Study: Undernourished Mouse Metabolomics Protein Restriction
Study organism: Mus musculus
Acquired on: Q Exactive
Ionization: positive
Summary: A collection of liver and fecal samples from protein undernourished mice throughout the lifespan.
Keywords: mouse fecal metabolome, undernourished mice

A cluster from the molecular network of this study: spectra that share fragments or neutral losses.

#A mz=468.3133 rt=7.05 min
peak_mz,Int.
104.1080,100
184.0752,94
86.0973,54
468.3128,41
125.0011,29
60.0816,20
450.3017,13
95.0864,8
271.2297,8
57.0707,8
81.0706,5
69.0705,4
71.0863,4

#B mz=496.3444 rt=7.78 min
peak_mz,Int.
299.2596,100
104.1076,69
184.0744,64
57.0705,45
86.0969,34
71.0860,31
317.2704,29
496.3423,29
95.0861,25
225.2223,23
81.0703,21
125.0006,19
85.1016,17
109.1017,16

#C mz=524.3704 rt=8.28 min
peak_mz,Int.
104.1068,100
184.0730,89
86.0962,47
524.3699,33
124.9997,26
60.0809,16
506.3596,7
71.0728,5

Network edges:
C = A +C4H8 (56.0571)
B = A +C2H4 (28.0311)

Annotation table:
C: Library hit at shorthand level: LPC 18:0 | C26H55NO7P | [M]+.
A: Propagated from C (-C4H8): C22H47NO7P+. Likely change: C4H8 fewer (shorter chain).
B: Main product ions: 299.2596 C18H35O3+, 184.0744 C5H15NO4P+, 104.1076 C5H14NO+, 57.0705 C4H9+. Level 3: LPC 16:0 | C24H50NO7P | [M+H]+.
